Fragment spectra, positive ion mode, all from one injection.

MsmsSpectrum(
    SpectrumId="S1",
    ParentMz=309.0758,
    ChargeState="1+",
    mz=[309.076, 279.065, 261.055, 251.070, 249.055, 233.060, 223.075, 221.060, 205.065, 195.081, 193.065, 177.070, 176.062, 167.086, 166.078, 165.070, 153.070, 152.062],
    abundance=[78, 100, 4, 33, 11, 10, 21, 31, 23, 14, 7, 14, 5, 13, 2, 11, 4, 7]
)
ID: Main product ions: 279.065 C17H11O4+, 251.070 C16H11O3+, 223.075 C15H11O2+, 221.060 C15H9O2+, 205.065 C15H9O+, 177.070 C14H9+. The ion is C18H13O5+. Estimated probability 1.00. Energy setting: 27.5.

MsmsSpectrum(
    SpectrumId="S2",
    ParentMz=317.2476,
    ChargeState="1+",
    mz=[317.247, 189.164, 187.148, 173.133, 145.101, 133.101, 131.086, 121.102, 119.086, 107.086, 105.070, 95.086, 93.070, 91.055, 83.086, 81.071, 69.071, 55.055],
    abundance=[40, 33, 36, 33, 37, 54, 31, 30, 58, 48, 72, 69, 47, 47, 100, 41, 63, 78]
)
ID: The ion is C21H33O2+. Estimated probability 1.00. Energy setting: 27.5.

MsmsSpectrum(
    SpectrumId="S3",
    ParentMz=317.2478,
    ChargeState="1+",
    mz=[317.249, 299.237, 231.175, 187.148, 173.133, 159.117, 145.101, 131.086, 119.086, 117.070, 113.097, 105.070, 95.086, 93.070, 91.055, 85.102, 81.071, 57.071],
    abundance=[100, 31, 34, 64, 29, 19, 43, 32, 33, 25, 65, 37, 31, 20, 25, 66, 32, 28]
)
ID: Main product ions: 187.148 C14H19+, 113.097 C7H13O+, 85.102 C6H13+. The ion is C21H33O2+. Estimated probability 0.99. Energy setting: 27.5.

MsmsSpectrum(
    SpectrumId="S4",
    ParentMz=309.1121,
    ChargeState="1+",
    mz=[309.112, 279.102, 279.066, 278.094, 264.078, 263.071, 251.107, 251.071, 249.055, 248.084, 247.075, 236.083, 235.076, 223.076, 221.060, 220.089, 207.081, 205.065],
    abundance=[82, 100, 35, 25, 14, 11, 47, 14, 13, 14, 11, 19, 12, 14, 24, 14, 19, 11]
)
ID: Assigned ions: 279.102 C18H15O3+, 279.066 C17H11O4+, 251.107 C17H15O2+, 221.060 C15H9O2+. The ion is C19H17O4+. Estimated probability 0.99. Energy setting: 27.5.

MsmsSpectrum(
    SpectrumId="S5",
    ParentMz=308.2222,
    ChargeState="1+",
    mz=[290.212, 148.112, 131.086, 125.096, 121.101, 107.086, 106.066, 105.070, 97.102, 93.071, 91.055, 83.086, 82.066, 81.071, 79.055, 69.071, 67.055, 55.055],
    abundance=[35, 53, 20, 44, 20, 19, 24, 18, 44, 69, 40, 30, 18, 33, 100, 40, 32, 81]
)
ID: The ion is C18H30NO3+. Estimated probability 1.00. Energy setting: 27.5.

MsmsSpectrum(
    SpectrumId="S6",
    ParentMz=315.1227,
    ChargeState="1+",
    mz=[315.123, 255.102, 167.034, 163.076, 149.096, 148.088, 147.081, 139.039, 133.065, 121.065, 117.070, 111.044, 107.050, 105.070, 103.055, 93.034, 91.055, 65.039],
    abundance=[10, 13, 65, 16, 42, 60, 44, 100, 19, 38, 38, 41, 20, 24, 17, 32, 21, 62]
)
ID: The ion is C18H19O5+. Estimated probability 0.99. Energy setting: 27.5.

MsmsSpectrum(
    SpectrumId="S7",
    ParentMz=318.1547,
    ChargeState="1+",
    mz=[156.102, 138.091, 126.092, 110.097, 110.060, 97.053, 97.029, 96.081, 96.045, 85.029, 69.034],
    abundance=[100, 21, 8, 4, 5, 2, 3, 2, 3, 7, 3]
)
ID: Assigned ions: 156.102 C8H14NO2+, 138.091 C8H12NO+, 85.029 C4H5O2+. Level 3: related to the [M+H]+ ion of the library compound, COc1ccc(NCC(O)C(O)C(OC2OC(CO)C(O)C(O)C2O)C(O)CO)cc1, with -C5H8O4 (-132.0423 Da). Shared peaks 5, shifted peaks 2. Likely C14H23NO7, observed as [M+H]+. The link is tentative. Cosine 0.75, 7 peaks. Energy setting: 27.5.

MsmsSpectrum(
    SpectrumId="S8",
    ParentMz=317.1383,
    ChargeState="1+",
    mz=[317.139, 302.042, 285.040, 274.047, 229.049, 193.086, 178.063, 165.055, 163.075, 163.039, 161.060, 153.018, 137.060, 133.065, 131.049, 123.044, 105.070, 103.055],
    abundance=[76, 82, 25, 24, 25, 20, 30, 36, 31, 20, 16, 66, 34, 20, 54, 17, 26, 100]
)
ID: Likely formula C18H20O5 ([M+H]+, ion C18H21O5+). Estimated probability 0.91. Energy setting: 27.5.

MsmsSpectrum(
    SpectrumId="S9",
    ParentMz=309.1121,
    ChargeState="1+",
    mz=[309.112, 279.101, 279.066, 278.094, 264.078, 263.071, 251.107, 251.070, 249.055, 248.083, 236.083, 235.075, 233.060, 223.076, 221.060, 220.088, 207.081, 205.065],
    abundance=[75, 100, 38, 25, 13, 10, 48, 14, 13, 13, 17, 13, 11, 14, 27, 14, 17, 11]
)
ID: The ion is C19H17O4+. Estimated probability 0.99. Energy setting: 27.5.

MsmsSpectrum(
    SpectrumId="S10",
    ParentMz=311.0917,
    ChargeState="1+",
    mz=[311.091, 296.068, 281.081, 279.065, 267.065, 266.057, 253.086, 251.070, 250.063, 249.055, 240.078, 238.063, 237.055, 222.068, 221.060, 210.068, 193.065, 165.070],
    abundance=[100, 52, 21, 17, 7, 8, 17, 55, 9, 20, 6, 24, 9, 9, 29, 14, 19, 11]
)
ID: The ion is C18H15O5+. Estimated probability 1.00. Energy setting: 27.5.

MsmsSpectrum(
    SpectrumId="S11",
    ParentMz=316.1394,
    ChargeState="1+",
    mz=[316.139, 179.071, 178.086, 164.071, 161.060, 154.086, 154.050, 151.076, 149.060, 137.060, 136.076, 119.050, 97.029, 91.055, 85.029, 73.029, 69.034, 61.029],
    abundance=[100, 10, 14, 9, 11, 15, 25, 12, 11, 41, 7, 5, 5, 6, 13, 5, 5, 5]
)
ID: Likely formula C14H21NO7 ([M+H]+, ion C14H22NO7+). Estimated probability 0.95. Energy setting: 27.5.
Structure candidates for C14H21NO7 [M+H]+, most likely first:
  OCC(O)C(O)C(O)C(O)C1NCCc2cc(O)c(O)cc21 (0.33)
  OCC1OC(NCCc2ccc(O)c(O)c2)C(O)C(O)C1O (0.19)
  NCCc1ccc(O)c(OC2OC(CO)C(O)C(O)C2O)c1 (0.05)
  other (0.43)

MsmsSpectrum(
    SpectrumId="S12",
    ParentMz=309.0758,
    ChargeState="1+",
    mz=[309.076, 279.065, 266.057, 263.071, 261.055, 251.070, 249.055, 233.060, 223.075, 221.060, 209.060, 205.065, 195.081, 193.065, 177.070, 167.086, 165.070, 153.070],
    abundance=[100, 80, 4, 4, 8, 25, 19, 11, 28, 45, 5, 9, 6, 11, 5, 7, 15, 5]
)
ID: The ion is C18H13O5+. Estimated probability 1.00. Energy setting: 27.5.

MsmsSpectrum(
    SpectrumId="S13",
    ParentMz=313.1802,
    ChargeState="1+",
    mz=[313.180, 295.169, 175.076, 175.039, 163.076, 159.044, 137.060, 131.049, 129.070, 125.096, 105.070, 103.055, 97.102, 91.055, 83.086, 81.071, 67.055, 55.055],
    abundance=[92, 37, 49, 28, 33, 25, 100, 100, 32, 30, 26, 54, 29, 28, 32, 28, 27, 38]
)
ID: The ion is C20H25O3+. Estimated probability 0.99. Energy setting: 27.5.

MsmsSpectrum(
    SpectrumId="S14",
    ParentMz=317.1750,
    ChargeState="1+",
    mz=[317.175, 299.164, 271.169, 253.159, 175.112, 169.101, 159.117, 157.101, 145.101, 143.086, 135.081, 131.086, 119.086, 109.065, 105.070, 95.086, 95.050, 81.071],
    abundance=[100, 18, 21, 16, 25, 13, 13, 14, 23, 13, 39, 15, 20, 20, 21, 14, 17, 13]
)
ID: Peaks explained: 271.169 C18H23O2+, 175.112 C12H15O+, 145.101 C11H13+, 135.081 C9H11O+, 119.086 C9H11+, 105.070 C8H9+. The ion is C19H25O4+. Estimated probability 1.00. Energy setting: 27.5.

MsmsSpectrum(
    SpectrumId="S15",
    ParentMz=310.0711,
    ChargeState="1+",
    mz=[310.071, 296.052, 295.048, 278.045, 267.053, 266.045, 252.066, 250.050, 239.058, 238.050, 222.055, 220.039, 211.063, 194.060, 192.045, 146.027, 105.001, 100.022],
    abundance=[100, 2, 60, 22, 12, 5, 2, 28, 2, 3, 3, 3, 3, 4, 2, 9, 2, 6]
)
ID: Peaks explained: 266.045 C15H8NO4+, 250.050 C15H8NO3+, 238.050 C14H8NO3+, 222.055 C14H8NO2+, 194.060 C13H8NO+. Best ion formula, uncertain: C17H12NO5+. Estimated probability 0.86. Energy setting: 27.5.

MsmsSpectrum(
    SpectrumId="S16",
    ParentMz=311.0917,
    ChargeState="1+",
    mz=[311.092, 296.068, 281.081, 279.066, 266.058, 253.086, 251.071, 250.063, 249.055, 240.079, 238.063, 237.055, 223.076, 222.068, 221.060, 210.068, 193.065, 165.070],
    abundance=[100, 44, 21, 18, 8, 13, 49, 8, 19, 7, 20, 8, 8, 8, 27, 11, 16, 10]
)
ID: The ion is C18H15O5+. Estimated probability 1.00. Energy setting: 27.5.

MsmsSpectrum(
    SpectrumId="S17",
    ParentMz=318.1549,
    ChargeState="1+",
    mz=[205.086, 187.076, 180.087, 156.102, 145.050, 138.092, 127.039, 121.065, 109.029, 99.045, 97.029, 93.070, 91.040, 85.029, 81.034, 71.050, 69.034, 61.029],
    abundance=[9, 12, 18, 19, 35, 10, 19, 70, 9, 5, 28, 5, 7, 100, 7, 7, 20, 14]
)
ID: The ion is C14H24NO7+. Estimated probability 1.00. Energy setting: 27.5.

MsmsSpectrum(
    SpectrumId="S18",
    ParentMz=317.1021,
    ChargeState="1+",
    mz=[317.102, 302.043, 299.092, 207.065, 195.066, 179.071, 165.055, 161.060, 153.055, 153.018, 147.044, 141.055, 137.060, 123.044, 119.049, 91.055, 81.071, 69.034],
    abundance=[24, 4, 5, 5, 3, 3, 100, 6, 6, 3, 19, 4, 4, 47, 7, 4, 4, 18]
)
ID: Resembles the [M+H]+ spectrum of 3`,4,4`,5,7-Pentahydroxyflavan (Oc1cc(O)c2c(c1)OC(c1ccc(O)c(O)c1)CC2O, m/z 291.0863); the precursor differs by +C2H2. (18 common, 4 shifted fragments) Formula C17H16O6, [M+H]+. Most simply C2H2 more (two carbons and a double bond), position undetermined. The link is tentative. Energy setting: 27.5.

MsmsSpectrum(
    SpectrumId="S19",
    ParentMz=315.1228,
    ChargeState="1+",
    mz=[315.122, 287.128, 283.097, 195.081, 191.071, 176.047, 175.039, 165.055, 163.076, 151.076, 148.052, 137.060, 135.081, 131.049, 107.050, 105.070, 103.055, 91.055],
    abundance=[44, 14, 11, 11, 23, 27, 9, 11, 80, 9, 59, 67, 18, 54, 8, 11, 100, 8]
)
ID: Likely formula C18H18O5 ([M+H]+, ion C18H19O5+). Estimated probability 0.98. Energy setting: 27.5.

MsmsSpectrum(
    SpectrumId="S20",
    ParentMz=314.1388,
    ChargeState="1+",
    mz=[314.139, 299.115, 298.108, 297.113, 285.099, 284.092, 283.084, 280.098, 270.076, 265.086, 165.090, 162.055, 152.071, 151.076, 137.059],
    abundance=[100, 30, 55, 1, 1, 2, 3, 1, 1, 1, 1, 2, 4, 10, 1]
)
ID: Likely formula C18H19NO4 ([M+H]+, ion C18H20NO4+). Estimated probability 0.72. Energy setting: 27.5.

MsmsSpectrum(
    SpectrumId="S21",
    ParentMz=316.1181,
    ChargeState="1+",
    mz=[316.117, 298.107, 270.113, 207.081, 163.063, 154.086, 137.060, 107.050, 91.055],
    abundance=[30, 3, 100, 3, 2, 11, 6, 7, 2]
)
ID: Likely formula C17H17NO5 ([M+H]+, ion C17H18NO5+). Estimated probability 0.94. Energy setting: 27.5.

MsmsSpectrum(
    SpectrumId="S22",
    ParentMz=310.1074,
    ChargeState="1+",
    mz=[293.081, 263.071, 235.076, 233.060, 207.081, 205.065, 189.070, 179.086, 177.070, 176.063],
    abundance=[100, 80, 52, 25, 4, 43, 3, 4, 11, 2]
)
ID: The ion is C18H16NO4+. Estimated probability 0.99. Energy setting: 27.5.

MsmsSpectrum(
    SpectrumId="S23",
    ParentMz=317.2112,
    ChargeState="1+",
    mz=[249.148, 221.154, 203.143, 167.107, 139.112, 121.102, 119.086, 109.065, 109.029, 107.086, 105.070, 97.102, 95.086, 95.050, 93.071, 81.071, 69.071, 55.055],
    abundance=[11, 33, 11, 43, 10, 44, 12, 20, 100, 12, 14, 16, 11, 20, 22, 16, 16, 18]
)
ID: Main product ions: 167.107 C10H15O2+, 121.102 C9H13+, 109.029 C6H5O2+. The ion is C20H29O3+. Estimated probability 0.99. Energy setting: 27.5.

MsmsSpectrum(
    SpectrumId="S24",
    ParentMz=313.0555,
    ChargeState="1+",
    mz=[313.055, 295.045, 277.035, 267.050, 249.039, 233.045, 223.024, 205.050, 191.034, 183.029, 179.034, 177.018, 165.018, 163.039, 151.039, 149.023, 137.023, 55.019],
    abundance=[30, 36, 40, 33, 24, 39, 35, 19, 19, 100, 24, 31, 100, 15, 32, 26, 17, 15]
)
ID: The ion is C13H13O9+. Estimated probability 0.99. Energy setting: 27.5.

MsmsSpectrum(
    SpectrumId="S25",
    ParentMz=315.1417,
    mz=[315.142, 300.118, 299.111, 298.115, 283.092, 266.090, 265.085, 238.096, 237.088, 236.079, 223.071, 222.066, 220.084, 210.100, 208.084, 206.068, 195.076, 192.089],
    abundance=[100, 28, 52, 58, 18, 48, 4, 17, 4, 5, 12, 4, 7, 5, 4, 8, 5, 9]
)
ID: No annotation. Energy setting: 27.5.

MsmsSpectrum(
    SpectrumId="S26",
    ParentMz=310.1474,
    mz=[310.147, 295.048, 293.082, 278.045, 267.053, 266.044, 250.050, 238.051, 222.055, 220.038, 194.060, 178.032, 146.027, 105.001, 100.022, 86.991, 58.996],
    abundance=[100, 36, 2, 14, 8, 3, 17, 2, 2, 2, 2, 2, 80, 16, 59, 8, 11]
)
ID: Unknown. Energy setting: 27.5.

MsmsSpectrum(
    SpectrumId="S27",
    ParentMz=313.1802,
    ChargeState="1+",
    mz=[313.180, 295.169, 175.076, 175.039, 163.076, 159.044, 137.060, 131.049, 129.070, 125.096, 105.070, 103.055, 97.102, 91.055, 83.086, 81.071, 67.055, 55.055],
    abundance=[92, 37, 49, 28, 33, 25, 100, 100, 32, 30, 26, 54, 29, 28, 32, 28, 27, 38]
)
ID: The ion is C20H25O3+. Estimated probability 0.99. Energy setting: 27.5.

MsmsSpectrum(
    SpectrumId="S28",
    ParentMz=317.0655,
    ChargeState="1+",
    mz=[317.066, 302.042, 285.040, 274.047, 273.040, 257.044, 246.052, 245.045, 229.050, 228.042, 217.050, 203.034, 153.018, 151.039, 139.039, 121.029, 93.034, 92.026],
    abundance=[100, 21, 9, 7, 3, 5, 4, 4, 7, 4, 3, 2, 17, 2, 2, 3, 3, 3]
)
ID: The ion is C16H13O7+. Class: Flavonoids. Estimated probability 1.00. Energy setting: 27.5.

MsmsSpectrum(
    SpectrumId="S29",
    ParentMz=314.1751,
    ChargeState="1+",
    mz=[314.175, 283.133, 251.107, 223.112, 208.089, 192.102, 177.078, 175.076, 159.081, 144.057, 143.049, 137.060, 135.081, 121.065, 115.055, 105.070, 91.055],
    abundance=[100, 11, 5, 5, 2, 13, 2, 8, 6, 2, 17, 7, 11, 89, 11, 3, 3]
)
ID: Formula C19H23NO3, ion [M+H]+. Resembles N,O-dimethylcoclaurine (COc1ccc(CC2c3cc(O)c(OC)cc3CCN2C)cc1) but not peak for peak; possibly an isomer. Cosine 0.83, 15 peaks. Energy setting: 27.5.

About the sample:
Source given for the study: Laurus nobilis
Instrument: Q Exactive
Title: Reference metabolome of Laurus nobilis, several tissues, redundant spectra removed
